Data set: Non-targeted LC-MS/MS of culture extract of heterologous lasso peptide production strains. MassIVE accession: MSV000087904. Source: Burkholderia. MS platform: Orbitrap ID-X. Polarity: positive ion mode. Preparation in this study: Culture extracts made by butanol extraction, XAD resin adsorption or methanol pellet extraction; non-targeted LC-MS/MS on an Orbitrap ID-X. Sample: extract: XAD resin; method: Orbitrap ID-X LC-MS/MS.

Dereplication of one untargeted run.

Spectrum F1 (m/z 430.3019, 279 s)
87.044/108(C4H7O2+) 89.059/999(C4H9O2+) 101.059/34 103.075/81(C5H11O2+) 131.070/26 133.086/430 147.102/60(C7H15O3+) 177.112/78(C8H17O4+) 191.128/34 355.234/20
Result: C19H44NO9+; most likely C19H40O9 as [M+NH4]+. No structure assigned. Likely class: Organooxygen compounds. (p = 0.97)

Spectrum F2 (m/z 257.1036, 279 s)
55.054/25 72.081/37 84.080/71 98.060/30 130.065/36 132.081/31 145.076/38 148.996/33 159.092/117(C10H11N2+) 171.079/80 184.087/20 186.103/999(C11H12N3+) 214.098/194(C12H12N3O+) 229.061/25 257.104/196(C13H13N4O2+ precursor)
Result: The ion is C13H13N4O2+. (p = 1.00)

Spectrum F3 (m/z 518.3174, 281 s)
72.081/22 87.044/175(C4H7O2+) 89.060/249(C4H9O2+) 103.039/999(C4H7O3+) 103.075/30 117.055/27 131.070/37 133.086/150 147.065/76(C6H11O4+) 150.055/35 163.097/23 177.113/26 191.092/24 207.123/27 235.119/39 352.138/22
Result: C22H48NO12+; most likely C22H44O12 as [M+NH4]+. No structure assigned. Likely class: Carboxylic acids and derivatives. (p = 0.91).
Possible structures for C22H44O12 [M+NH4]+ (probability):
  CCOC(=O)COCCOCCOCCOCCOCCOCCOCCOCCOCCO (in silico): 0.20
  COC(=O)CCOCCOCCOCCOCCOCCOCCOCCOCCOCCO: 0.03
  not listed: 0.77

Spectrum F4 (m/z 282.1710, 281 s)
69.070/50(C5H9+) 70.065/247(C4H8N+) 71.049/113(C4H7O+) 81.070/40(C6H9+) 83.086/37 97.065/96(C6H9O+) 98.060/560(C5H8NO+) 99.044/999(C5H7O2+) 107.085/113(C8H11+) 122.096/114(C8H12N+) 123.079/46 124.112/244(C8H14N+) 125.096/496(C8H13O+) 134.096/78(C9H12N+) 142.123/218(C8H16NO+) 150.091/146(C9H12NO+) 222.150/47 282.172/45(C15H24NO4+ precursor)
Result: The ion is C15H24NO4+. (p = 0.98)

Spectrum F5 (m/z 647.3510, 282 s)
84.080/144(C5H10N+) 86.060/68(C4H8NO+) 86.096/162(C5H12N+) 110.071/999(C5H8N3+) 116.070/71(C5H10NO2+) 120.081/46(C8H10N+) 122.071/84(C6H8N3+) 123.079/62 124.086/83(C6H10N3+) 223.156/87(C11H19N4O+) 251.150/105(C12H19N4O2+) 263.102/47 362.174/60 391.210/560(C18H27N6O4+) 419.204/966(C19H27N6O5+) 504.292/182(C24H38N7O5+) 532.288/396(C25H38N7O6+) 647.346/192(C30H47N8O8+ precursor)
Result: C30H47N8O8+; most likely C30H46N8O8 as [M+H]+. No structure assigned. (p = 0.95)

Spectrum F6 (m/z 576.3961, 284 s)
84.081/31 86.096/24 87.044/125(C4H7O2+) 89.060/999(C4H9O2+) 103.075/30 131.070/38 133.086/651 147.102/30 175.097/29 177.112/148(C8H17O4+) 191.128/22 221.139/38 235.155/20 239.150/25 279.181/21 283.176/35 531.339/27 576.399/59(C26H58NO12+ precursor)
Result: C26H58NO12+; most likely C26H54O12 as [M+NH4]+. No structure assigned. Likely class: Organooxygen compounds. (p = 0.94).
Possible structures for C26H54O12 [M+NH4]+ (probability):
  COCCOCCOCCOCCOCCOCCOCCOCCOCCOCCOCCOC(C)C: 0.21
  CCCOCCOCCOCCOCCOCCOCCOCCOCCOCCOCCOCCOC: 0.09
  CCCOCCOCCOCCOCC(COCCOCCOCCOC)OCCOCCOCCOC: 0.04
  not listed: 0.66

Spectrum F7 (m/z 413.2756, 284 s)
70.065/33 86.096/44 87.044/95(C4H7O2+) 89.060/999(C4H9O2+) 101.060/67(C5H9O2+) 103.075/88(C5H11O2+) 133.086/426 147.102/101(C7H15O3+) 177.113/26
Result: C19H41O9+; most likely C19H40O9 as [M+H]+. No structure assigned. (p = 0.91)

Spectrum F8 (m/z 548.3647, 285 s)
87.044/168(C4H7O2+) 89.059/999(C4H9O2+) 101.060/24 103.075/20 131.070/41(C6H11O3+) 133.086/619 147.101/31 175.097/29 177.112/129(C8H17O4+) 221.139/27 531.339/22
Result: C24H54NO12+; most likely C24H50O12 as [M+NH4]+. No structure assigned. (p = 0.94).
Possible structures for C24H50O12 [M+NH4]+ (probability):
  CCOCCOCCOCCOCCOCCOCCOCCOCCOCCOCCOCCO (in silico): 0.13
  not listed: 0.87

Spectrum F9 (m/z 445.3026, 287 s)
86.096/999(C5H12N+) 132.102/28 155.118/25 173.129/284(C8H17N2O2+) 183.113/59(C9H15N2O2+) 201.124/144(C9H17N2O3+) 245.186/188(C12H25N2O3+) 296.197/140(C15H26N3O3+) 332.218/25
Result: C21H41N4O6+; most likely C21H40N4O6 as [M+H]+. No structure assigned. (p = 0.97)

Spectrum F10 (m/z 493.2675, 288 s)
69.070/48(C5H9+) 70.065/90(C4H8N+) 72.081/467(C4H10N+) 84.081/42(C5H10N+) 86.096/999(C5H12N+) 98.060/67(C5H8NO+) 120.081/199(C8H10N+) 166.086/73(C9H12NO2+) 187.108/278(C8H15N2O3+) 201.124/334(C9H17N2O3+) 215.103/94(C9H15N2O4+) 217.098/33 229.119/83(C10H17N2O4+) 231.172/39 235.108/38 263.103/61(C13H15N2O4+) 265.155/70(C14H21N2O3+) 279.171/78(C15H23N2O3+)
Result: C24H37N4O7+; most likely C24H36N4O7 as [M+H]+. No structure assigned. (p = 0.97)

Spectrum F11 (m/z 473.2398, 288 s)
70.065/111(C4H8N+) 72.081/920(C4H10N+) 84.081/999(C5H10N+) 86.097/699(C5H12N+) 89.060/135 89.108/317(C4H13N2+) 99.092/82(C5H11N2+) 122.072/62(C6H8N3+) 129.103/49(C6H13N2O+) 133.087/65 199.182/55 201.125/125(C12H15N3+•) 217.205/63 220.099/274(C15H12N2+•) 229.121/80 245.189/65 353.222/104(C22H29N2O2+) 473.245/75(C24H33N4O6+ precursor)
Result: C24H33N4O6+; most likely C24H32N4O6 as [M+H]+. No structure assigned. (p = 0.96).
Possible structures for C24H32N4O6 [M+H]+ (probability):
  NCCCCNC(=O)C(CCCCNC(=O)c1ccccc1O)NC(=O)c1cccc(O)c1O (in silico): 0.16
  NCCCCNC(=O)C(CCCCNC(=O)c1cccc(O)c1O)NC(=O)c1ccccc1O (in silico): 0.05
  not listed: 0.79

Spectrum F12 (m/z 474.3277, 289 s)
87.044/134(C4H7O2+) 89.060/999(C4H9O2+) 101.060/32 103.075/74(C5H11O2+) 131.070/36 133.086/568 147.102/56(C7H15O3+) 177.112/92(C8H17O4+) 191.128/44(C9H19O4+)
Result: C21H48NO10+; most likely C21H44O10 as [M+NH4]+. No structure assigned. Likely class: Organooxygen compounds. (p = 0.98).
Possible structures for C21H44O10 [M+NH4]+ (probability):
  CCOCCOCCOCCOCCOCCOCCOCCOCCOCCOC: 0.12
  not listed: 0.88

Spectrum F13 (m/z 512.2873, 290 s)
70.065/128(C4H8N+) 74.060/230(C3H8NO+) 85.028/140(C4H5O2+) 98.060/483(C5H8NO+) 99.044/116(C5H7O2+) 107.085/85(C8H11+) 110.096/106(C7H12N+) 128.107/215(C7H14NO+) 145.049/119(C6H9O4+) 154.086/118(C8H12NO2+) 159.117/91(C12H15+) 252.196/115(C15H26NO2+) 332.222/999(C20H30NO3+) 350.233/275(C20H32NO4+) 396.240/107(C21H34NO6+) 414.249/98(C21H36NO7+) 476.264/86(C26H38NO7+) 494.275/297(C26H40NO8+)
Result: The ion is C26H42NO9+. (p = 1.00)

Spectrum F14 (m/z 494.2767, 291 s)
70.065/300(C4H8N+) 72.081/340(C4H10N+) 74.060/175(C3H8NO+) 84.081/132(C5H10N+) 86.096/999(C5H12N+) 87.100/200 98.060/589(C5H8NO+) 99.044/162(C5H7O2+) 110.096/129(C7H12N+) 120.081/117(C8H10N+) 128.107/197(C7H14NO+) 150.092/117(C9H12NO+) 154.087/175(C8H12NO2+) 201.124/129 208.134/330(C12H18NO2+) 250.145/168 332.223/131(C20H30NO3+) 494.277/776(C26H40NO8+ precursor)
Result: The ion is C26H40NO8+. This ion alone may not settle the call. (p = 0.94)

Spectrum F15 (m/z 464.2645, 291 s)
70.065/168(C4H8N+) 74.060/999(C3H8NO+) 98.060/545(C5H8NO+) 99.044/174(C5H7O2+) 110.096/367(C7H12N+) 111.044/138(C6H7O2+) 119.085/112(C9H11+) 128.107/821(C7H14NO+) 133.101/105 145.101/132(C11H13+) 154.086/205(C8H12NO2+) 159.116/133(C12H15+) 180.138/179(C11H18NO+) 305.175/177(C18H25O4+) 318.206/145(C19H28NO3+) 366.227/332(C20H32NO5+) 446.254/423(C25H36NO6+) 464.263/107(C25H38NO7+ precursor)
Result: The ion is C25H38NO7+. (p = 0.98)

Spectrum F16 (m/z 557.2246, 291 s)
72.081/122(C4H10N+) 84.044/61(C4H6NO+) 89.107/30 98.060/48(C5H8NO+) 102.055/66(C4H8NO2+) 120.081/245(C8H10N+) 130.065/26 166.086/147(C9H12NO2+) 175.087/71(C10H11N2O+) 217.097/45(C12H13N2O2+) 231.113/151(C13H15N2O2+) 235.108/999(C12H15N2O3+) 245.092/29 263.103/168(C13H15N2O4+) 277.119/369(C14H17N2O4+) 295.129/26 392.145/55(C18H22N3O7+) 527.270/34
Result: C27H33N4O9+; most likely C27H32N4O9 as [M+H]+. No structure assigned. (p = 0.95).
Possible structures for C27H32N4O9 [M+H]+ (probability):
  COC(=O)C(Cc1ccccc1)NC(=O)C(CC(=O)O)NC(=O)C(Cc1ccccc1)NC(=O)C(N)CC(=O)O (in silico): 0.15
  not listed: 0.85

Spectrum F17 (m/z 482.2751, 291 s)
70.065/270(C4H8N+) 74.060/999(C3H8NO+) 98.060/935(C5H8NO+) 99.044/261(C5H7O2+) 110.096/357(C7H12N+) 128.107/807(C7H14NO+) 145.101/152(C11H13+) 154.087/223(C8H12NO2+) 159.117/137(C12H15+) 180.139/134(C11H18NO+) 208.134/161(C12H18NO2+) 226.145/227(C12H20NO3+) 330.208/160(C20H28NO3+) 332.223/163(C20H30NO3+) 348.218/145(C20H30NO4+) 366.229/312(C20H32NO5+) 446.256/323(C25H36NO6+) 464.267/268
Result: Best ion formula, uncertain: C25H40NO8+. This ion alone may not settle the call. (p = 0.79)

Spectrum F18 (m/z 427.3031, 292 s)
82.065/76(C5H8N+) 86.096/999(C5H12N+) 97.076/21 98.084/69 99.092/969(C5H11N2+) 100.076/67(C5H10NO+) 128.107/73(C7H14NO+) 141.114/163(C6H13N4+) 142.098/60(C6H12N3O+) 156.102/21(C8H14NO2+) 167.154/51(C10H19N2+) 195.149/137(C11H19N2O+) 212.176/195(C11H22N3O+) 237.171/45(C12H21N4O+) 269.187/35(C14H25N2O3+) 367.271/286(C19H35N4O3+) 409.293/832(C20H37N6O3+) 427.303/179(C20H39N6O4+ precursor)
Result: C20H38N6O4, seen as [M+H]+. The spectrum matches leupeptin, CC(=O)NC(CC(C)C)C(=O)NC(CC(C)C)C(=O)NC(C=O)CCCN=C(N)N (MSI level 2). Regioisomers cannot be ruled out by MS2.

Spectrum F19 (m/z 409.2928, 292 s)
70.065/40 82.065/88(C5H8N+) 86.096/999(C5H12N+) 97.076/28 98.083/83 99.091/895(C5H11N2+) 128.107/82(C7H14NO+) 141.113/193(C6H13N4+) 167.154/59(C10H19N2+) 195.149/128(C11H19N2O+) 212.176/131(C11H22N3O+) 367.270/61(C19H35N4O3+) 409.293/256(C20H37N6O3+ precursor)
Result: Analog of leupeptin (CC(=O)NC(CC(C)C)C(=O)NC(CC(C)C)C(=O)NC(C=O)CCCN=C(N)N); mass difference -18.0106, -H2O. 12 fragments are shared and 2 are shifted. Ion formula C20H37N6O3+. Probably water lost: an anhydro form, or an in-source dehydration ion of the same compound; the site is not known. Possibly an in-source product of F18.

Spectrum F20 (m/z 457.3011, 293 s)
70.065/26 86.096/68 87.044/120(C4H7O2+) 89.060/999(C4H9O2+) 101.060/48(C5H9O2+) 103.075/80(C5H11O2+) 133.086/507 139.098/22 147.102/61(C7H15O3+) 177.113/31 191.128/33 344.194/24
Result: The ion is C21H45O10+. (p = 0.98)

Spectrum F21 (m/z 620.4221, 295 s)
84.081/38 86.096/54 87.044/160(C4H7O2+) 89.060/999(C4H9O2+) 98.060/26 101.060/38 103.075/41(C5H11O2+) 131.070/37 133.086/656 147.102/66(C7H15O3+) 175.097/27 177.113/149(C8H17O4+) 191.128/30 221.138/27 283.177/30 444.240/24 575.367/31 620.425/56(C28H62NO13+ precursor)
Result: C28H62NO13+; most likely C28H58O13 as [M+NH4]+. No structure assigned. (p = 0.95)

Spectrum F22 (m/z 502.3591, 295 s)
72.081/40 87.044/99(C4H7O2+) 89.060/999(C4H9O2+) 98.060/34 101.060/50(C5H9O2+) 103.075/110(C5H11O2+) 133.086/496 144.066/33 147.102/133(C7H15O3+) 162.076/64(C6H12NO4+) 163.108/41 177.113/110(C8H17O4+) 191.128/59(C9H19O4+) 235.155/35 243.089/129 311.690/88 457.302/51(C21H45O10+) 502.362/29(C23H52NO10+ precursor)
Result: C23H52NO10+; most likely C23H48O10 as [M+NH4]+. No structure assigned. (p = 0.92)

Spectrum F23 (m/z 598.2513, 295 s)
84.081/140(C5H10N+) 86.060/139(C4H8NO+) 86.096/206(C5H12N+) 98.060/999(C5H8NO+) 99.044/145(C5H7O2+) 154.086/265(C8H12NO2+) 208.134/480(C12H18NO2+) 247.178/157 316.228/533(C20H30NO2+) 318.207/276(C19H28NO3+) 357.109/149(C18H17N2O6+) 442.259/296 446.254/649 457.126/611(C22H21N2O9+) 458.130/138 559.234/158 568.240/783(C28H34N5O8+) 568.743/337
Result: The ion is C29H36N5O9+. This ion alone may not settle the call. (p = 0.90)

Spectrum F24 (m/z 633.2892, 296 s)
84.044/297(C4H6NO+) 86.096/112(C5H12N+) 88.039/359(C3H6NO2+) 101.071/164(C4H9N2O+) 120.081/388(C8H10N+) 133.061/452(C4H9N2O3+) 197.129/156(C10H17N2O2+) 226.083/148(C9H12N3O4+) 231.113/999(C13H15N2O2+) 242.150/257(C11H20N3O3+) 243.134/343 244.093/486(C9H14N3O5+) 259.108/411(C14H15N2O3+) 298.140/229(C13H20N3O5+) 358.161/340(C15H24N3O7+) 374.135/623(C18H20N3O6+) 391.162/297 502.192/158(C23H28N5O8+)
Result: C29H41N6O10+; most likely C29H40N6O10 as [M+H]+. No structure assigned. (p = 0.98)

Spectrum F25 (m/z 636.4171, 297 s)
86.096/56 87.044/253(C4H7O2+) 89.059/999(C4H9O2+) 101.059/20 103.075/42(C5H11O2+) 117.091/21 120.081/28 131.070/53(C6H11O3+) 133.086/518 147.102/51(C7H15O3+) 175.097/39 177.112/112(C8H17O4+) 221.139/27 235.109/25 358.163/30
Result: C28H62NO14+; most likely C28H58O14 as [M+NH4]+. No structure assigned. (p = 0.92).
Possible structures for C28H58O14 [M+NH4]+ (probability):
  CCOCCOCCOCCOCCOCCOCCOCCOCCOCCOCCOCCOCCOCCO: 0.19
  OCCOCCOCCOCCOCCOCCOCCCCOCCOCCOCCOCCOCCOCCO (in silico): 0.13
  not listed: 0.68

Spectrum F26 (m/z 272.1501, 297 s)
57.033/61(C3H5O+) 58.065/130(C3H8N+) 81.033/208(C5H5O+) 86.060/249(C4H8NO+) 94.065/41(C6H8N+) 98.060/60(C5H8NO+) 99.044/203(C5H7O2+) 110.060/60(C6H8NO+) 110.096/46(C7H12N+) 112.076/306(C6H10NO+) 114.091/81(C6H12NO+) 138.091/258(C8H12NO+) 140.107/84(C8H14NO+) 150.091/134(C9H12NO+) 152.107/78(C9H14NO+) 168.102/999(C9H14NO2+) 194.117/63(C11H16NO2+) 212.128/169(C11H18NO3+)
Result: The ion is C13H22NO5+. (p = 0.94)

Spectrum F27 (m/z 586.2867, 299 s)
84.081/444(C5H10N+) 86.096/273(C5H12N+) 95.049/197(C6H7O+) 98.060/999(C5H8NO+) 99.044/480(C5H7O2+) 110.096/380(C7H12N+) 128.107/235(C7H14NO+) 154.087/420(C8H12NO2+) 208.134/420(C12H18NO2+) 250.144/197(C14H20NO3+) 252.160/391(C14H22NO3+) 268.155/466(C14H22NO4+) 292.193/319 304.192/707(C18H26NO3+) 346.202/403(C20H28NO4+) 508.257/236(C26H38NO9+) 526.266/548(C26H40NO10+) 586.288/829(C28H44NO12+ precursor)
Result: Best ion formula, uncertain: C28H44NO12+. (p = 0.71)

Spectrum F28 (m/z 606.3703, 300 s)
84.081/21 87.044/296(C4H7O2+) 89.060/451(C4H9O2+) 98.060/42 101.060/21 103.039/999(C4H7O3+) 103.076/40 117.055/52(C5H9O3+) 131.071/48(C6H11O3+) 133.086/286 147.066/82(C6H11O4+) 147.102/28 163.097/22 177.113/51(C8H17O4+) 207.123/20 208.134/23 235.119/37 457.129/51
Result: C26H56NO14+; most likely C26H52O14 as [M+NH4]+. No structure assigned. (p = 0.97).
Possible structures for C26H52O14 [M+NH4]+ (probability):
  CCOC(=O)COCCOCCOCCOCCOCCOCCOCCOCCOCCOCCOCCO (in silico): 0.11
  COC(=O)CCOCCOCCOCCOCCOCCOCCOCCOCCOCCOCCOCCO: 0.06
  not listed: 0.83

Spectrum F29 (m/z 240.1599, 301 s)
55.054/284(C4H7+) 57.070/146(C4H9+) 69.034/62(C4H5O+) 70.065/121(C4H8N+) 71.049/379(C4H7O+) 73.065/172(C4H9O+) 83.086/59(C6H11+) 85.065/237(C5H9O+) 97.101/120(C7H13+) 98.060/999(C5H8NO+) 99.044/103(C5H7O2+) 107.086/97(C8H11+) 108.081/74(C7H10N+) 122.097/54(C8H12N+) 125.096/197(C8H13O+) 150.092/288(C9H12NO+) 222.149/53(C13H20NO2+) 240.160/86(C13H22NO3+ precursor)
Result: The ion is C13H22NO3+. (p = 0.99)
